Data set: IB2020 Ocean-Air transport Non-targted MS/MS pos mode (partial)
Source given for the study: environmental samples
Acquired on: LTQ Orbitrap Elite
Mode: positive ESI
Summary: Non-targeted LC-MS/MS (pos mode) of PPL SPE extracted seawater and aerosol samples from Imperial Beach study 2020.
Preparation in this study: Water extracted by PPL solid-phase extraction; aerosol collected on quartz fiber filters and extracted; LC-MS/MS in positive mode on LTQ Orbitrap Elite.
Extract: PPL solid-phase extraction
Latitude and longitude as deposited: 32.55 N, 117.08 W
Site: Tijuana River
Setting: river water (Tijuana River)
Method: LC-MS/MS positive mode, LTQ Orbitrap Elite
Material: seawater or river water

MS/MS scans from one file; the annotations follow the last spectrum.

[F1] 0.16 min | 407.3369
57.070 / 10 C4H9+
71.085 / 21 C5H11+
73.065 / 4 C4H9O+
85.101 / 19 C6H13+
89.059 / 100
97.101 / 4 C7H13+
107.070 / 10
133.085 / 71
151.096 / 7 C6H15O4+
177.112 / 8
239.148 / 10 C10H23O6+
407.332 / 7 precursor
[F2] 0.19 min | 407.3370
57.070 / 11 C4H9+
71.085 / 17 C5H11+
85.101 / 19 C6H13+
89.059 / 100
97.100 / 4 C7H13+
107.070 / 9
133.085 / 69
151.096 / 5 C6H15O4+
177.112 / 9
195.122 / 6 C8H19O5+
239.148 / 9 C10H23O6+
[F3] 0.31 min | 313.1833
57.069 / 20 C4H9+
71.085 / 25 C5H11+
83.085 / 4 C6H11+
85.101 / 24 C6H13+
91.054 / 71 C7H7+
95.085 / 4 C7H11+
97.101 / 3 C7H13+
105.069 / 14 C8H9+
109.101 / 4 C8H13+
119.085 / 7 C9H11+
133.101 / 4 C10H13+
141.000 / 3 C6H5O2S+
159.010 / 16 C6H7O3S+
171.010 / 9 C7H7O3S+
177.021 / 8
185.026 / 23 C8H9O3S+
185.095 / 6
199.042 / 9 C9H11O3S+
213.058 / 3 C10H13O3S+
239.143 / 3
253.086 / 9
253.122 / 4
253.159 / 3
267.139 / 5
267.174 / 6
271.096 / 3
271.135 / 5 C14H23O3S+ loss of C3H6
281.155 / 3 C16H25O2S+ loss of CH4O
285.149 / 3
295.099 / 5
295.133 / 5
295.171 / 12 C17H27O2S+ loss of H2O
295.205 / 4
313.182 / 100 precursor
[F4] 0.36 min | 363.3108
57.070 / 11 C4H9+
71.085 / 19 C5H11+
85.101 / 18 C6H13+
89.059 / 100
97.101 / 4 C7H13+
107.070 / 14 C4H11O3+
133.085 / 55
151.096 / 13 C6H15O4+
177.112 / 8
195.122 / 23 C8H19O5+
257.154 / 4
345.207 / 4
345.242 / 5
[F5] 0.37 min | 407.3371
57.069 / 9 C4H9+
71.085 / 19 C5H11+
85.101 / 18 C6H13+
89.059 / 100
107.070 / 9
133.086 / 62
151.096 / 7 C6H15O4+
177.111 / 9
239.148 / 9 C10H23O6+
[F6] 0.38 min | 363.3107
57.069 / 9 C4H9+
71.085 / 21 C5H11+
85.101 / 19 C6H13+
89.059 / 100
107.070 / 14 C4H11O3+
133.085 / 55
151.096 / 10 C6H15O4+
177.112 / 6
195.122 / 20 C8H19O5+
[F7] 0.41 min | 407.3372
57.070 / 11 C4H9+
71.085 / 18 C5H11+
85.101 / 18 C6H13+
89.059 / 100
107.070 / 9
133.085 / 64
151.095 / 6 C6H15O4+
177.111 / 8
195.121 / 5 C8H19O5+
239.148 / 8 C10H23O6+
[F8] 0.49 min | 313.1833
57.070 / 19 C4H9+
71.085 / 23 C5H11+
83.085 / 4 C6H11+
85.101 / 22 C6H13+
91.054 / 60 C7H7+
95.085 / 3 C7H11+
97.101 / 3 C7H13+
105.069 / 12 C8H9+
109.101 / 3 C8H13+
119.085 / 6 C9H11+
121.101 / 3 C9H13+
131.085 / 3 C10H11+
133.101 / 4 C10H13+
141.000 / 3 C6H5O2S+
159.010 / 17 C6H7O3S+
171.010 / 8 C7H7O3S+
177.021 / 7
185.026 / 23 C8H9O3S+
185.095 / 6
195.047 / 3
199.042 / 10 C9H11O3S+
213.058 / 4 C10H13O3S+
239.107 / 3
253.085 / 7
253.122 / 4
253.159 / 3
267.139 / 3
267.174 / 4
271.136 / 3 C14H23O3S+ loss of C3H6
281.156 / 3 C16H25O2S+ loss of CH4O
285.149 / 3
295.099 / 4
295.134 / 5
295.172 / 11 C17H27O2S+ loss of H2O
295.206 / 4
313.182 / 100 precursor
[F9] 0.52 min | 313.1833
57.070 / 18 C4H9+
71.085 / 23 C5H11+
83.086 / 3 C6H11+
85.101 / 19 C6H13+
91.054 / 66 C7H7+
95.085 / 4 C7H11+
97.101 / 4 C7H13+
105.069 / 13 C8H9+
119.085 / 5 C9H11+
133.101 / 4 C10H13+
147.116 / 4 C11H15+
159.010 / 15 C6H7O3S+
171.010 / 8 C7H7O3S+
177.021 / 7
185.026 / 18 C8H9O3S+
185.095 / 5
199.042 / 8 C9H11O3S+
253.085 / 9
253.122 / 3
253.159 / 3
267.138 / 3
267.175 / 5
271.134 / 4 C14H23O3S+ loss of C3H6
285.148 / 3
285.186 / 3 C16H29O2S+ loss of CO
295.097 / 4
295.134 / 4
295.172 / 11 C17H27O2S+ loss of H2O
295.207 / 5
313.182 / 100 precursor
[F10] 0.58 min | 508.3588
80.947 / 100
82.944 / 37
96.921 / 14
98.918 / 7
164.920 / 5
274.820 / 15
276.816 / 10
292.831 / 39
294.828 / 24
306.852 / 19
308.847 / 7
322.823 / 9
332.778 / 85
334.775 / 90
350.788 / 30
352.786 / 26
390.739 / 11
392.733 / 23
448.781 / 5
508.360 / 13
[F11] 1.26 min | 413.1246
97.028 / 21 C5H5O2+
130.049 / 13 C5H8NO3+
136.061 / 100 C5H6N5+
162.021 / 10 C5H8NO3S+
200.037 / 6 C8H10NO3S+
218.047 / 8 C8H12NO4S+
[F12] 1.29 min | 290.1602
60.080 / 3 C3H10N+
85.028 / 13 C4H5O2+
101.059 / 1
111.043 / 6 C6H7O2+
129.054 / 12 C6H9O3+
144.101 / 3 C7H14NO2+
147.065 / 14
213.075 / 22 C10H13O5+ loss of C3H11NO
231.086 / 21 C10H15O6+ loss of C3H9N
290.160 / 100 precursor
[F13] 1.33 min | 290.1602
60.080 / 2 C3H10N+
85.027 / 12
101.059 / 1 C5H9O2+
111.043 / 5 C6H7O2+
129.054 / 12 C6H9O3+
144.101 / 2 C7H14NO2+
147.065 / 13 C6H11O4+
213.075 / 22 C10H13O5+ loss of C3H11NO
231.085 / 22 C10H15O6+ loss of C3H9N
272.104 / 1
290.160 / 100 precursor
[F14] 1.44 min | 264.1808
70.065 / 3 C4H8N+
102.091 / 2 C5H12NO+
132.101 / 2 C6H14NO2+
146.117 / 39 C7H16NO2+
188.127 / 23 C9H18NO3+ loss of C3H8O2
218.092 / 7
246.109 / 2
246.170 / 2 C12H24NO4+ loss of H2O
264.179 / 100 precursor
[F15] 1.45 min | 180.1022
134.096 / 43 C9H12N+ loss of CH2O2
162.091 / 10 C10H12NO+ loss of H2O
180.101 / 100 precursor
[F16] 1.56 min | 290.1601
60.080 / 3 C3H10N+
85.028 / 15 C4H5O2+
101.059 / 2
111.044 / 5 C6H7O2+
129.054 / 13 C6H9O3+
144.102 / 3 C7H14NO2+
147.065 / 12
213.075 / 20 C10H13O5+ loss of C3H11NO
231.086 / 26 C10H15O6+ loss of C3H9N
290.159 / 100 precursor
[F17] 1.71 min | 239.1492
89.059 / 100 C4H9O2+
107.070 / 7 C4H11O3+
133.086 / 66 C6H13O3+
151.096 / 7 C6H15O4+ loss of C4H8O2
177.112 / 7 C8H17O4+ loss of C2H6O2
195.122 / 5 C8H19O5+ loss of C2H4O
[F18] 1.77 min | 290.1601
60.080 / 3 C3H10N+
85.027 / 12
101.059 / 3 C5H9O2+
103.038 / 2 C4H7O3+
129.054 / 12 C6H9O3+
144.101 / 3 C7H14NO2+
147.065 / 4 C6H11O4+
177.043 / 2
213.075 / 3 C10H13O5+ loss of C3H11NO
221.069 / 4
231.086 / 43 C10H15O6+ loss of C3H9N
247.085 / 2
290.160 / 100 precursor

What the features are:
F1 (407.3369): C22H46O6, seen as [M+H]+. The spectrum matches Laureth-5, CCCCCCCCCCCCOCCOCCOCCOCCOCCO (MSI level 2). Branching and double-bond position are not determined by this spectrum. Class: Organic oxygen compounds > Organooxygen compounds.
F2 (407.3370): C22H46O6, seen as [M+H]+. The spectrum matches Laureth-5, CCCCCCCCCCCCOCCOCCOCCOCCOCCO (MSI level 2). Branching and double-bond position are not determined by this spectrum. (Organic oxygen compounds / Organooxygen compounds)
F3 (313.1833): The ion is C17H29O3S+. Likely class: Benzene and substituted derivatives. Confidence 0.94.
F4 (363.3108): Level 3: C20H42O5 | [M+H]+ | 3,6,9,12-Tetraoxatetracosan-1-ol or isomer | CCCCCCCCCCCCOCCOCCOCCOCCO Chain, branch and double-bond positions are not determined.
F5 (407.3371): Tentative: Laureth-5 (C22H46O6, [M+H]+), C(COCCOCCOCCOCCCCCCCCCCCC)OCCO, or a close isomer. Branching and double-bond position are not determined by this spectrum. (Organic oxygen compounds > Organooxygen compounds)
F6 (363.3107): 3,6,9,12-Tetraoxatetracosan-1-ol, CCCCCCCCCCCCOCCOCCOCCOCCO or a close isomer (C20H42O5, [M+H]+). Likely class: Organooxygen compounds. Confidence 0.91.
Candidates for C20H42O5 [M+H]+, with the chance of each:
- 3,6,9,12-Tetraoxatetracosan-1-ol, CCCCCCCCCCCCOCCOCCOCCOCCO (0.32)
- 2-[2-[2-[2-(3-methylundecoxy)ethoxy]ethoxy]ethoxy]ethanol, CCCCCCCCC(C)CCOCCOCCOCCOCCO (0.04)
- none of these (0.64)
F7 (407.3372): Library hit: Laureth-5; C22H46O6; [M+H]+; CCCCCCCCCCCCOCCOCCOCCOCCOCCO. The spectrum does not place double bonds or branches. Belongs to Organooxygen compounds.
F8 (313.1833): Likely formula C17H28O3S ([M+H]+, ion C17H29O3S+). Likely class: Benzene and substituted derivatives. Confidence 0.94.
F9 (313.1833): The ion is C17H29O3S+. Likely class: Benzene and substituted derivatives.
F10 (508.3588): No annotation.
F11 (413.1246): Likely formula C15H20N6O6S ([M+H]+, ion C15H21N6O6S+). Likely class: 5'-deoxyribonucleosides.
Candidates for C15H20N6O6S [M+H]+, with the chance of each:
- CC(=O)NC(CSCC1OC(n2cnc3c(N)ncnc32)C(O)C1O)C(=O)O (in silico) (0.22)
- none of these (0.78)
F12 (290.1602): Lipid CAR 6:1;O2 (C13H23NO6, [M+H]+), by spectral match. Belongs to acylcarnitine.
F13 (290.1602): Lipid: CAR 6:1;O2 (C13H23NO6, [M+H]+). Only the carbons, unsaturation and extra oxygens of the chain are known.
F14 (264.1808): Ion formula probably C12H26NO5+.
F15 (180.1022): Likely formula C10H13NO2 ([M+H]+, ion C10H14NO2+). Confidence 0.95.
Candidates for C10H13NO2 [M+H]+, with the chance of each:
- N-Methylphenylalanine, CNC(Cc1ccccc1)C(=O)O (0.06)
- fusaric acid, CCCCc1ccc(C(=O)O)nc1 (0.04)
- none of these (0.90)
F16 (290.1601): CAR 6:1;O2, C13H23NO6, [M+H]+ (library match). Class: acylcarnitine.
F17 (239.1492): The ion is C10H23O6+. Likely class: Organooxygen compounds. May be an in-source fragment.
F18 (290.1601): The ion is C13H24NO6+. Confidence 1.00.
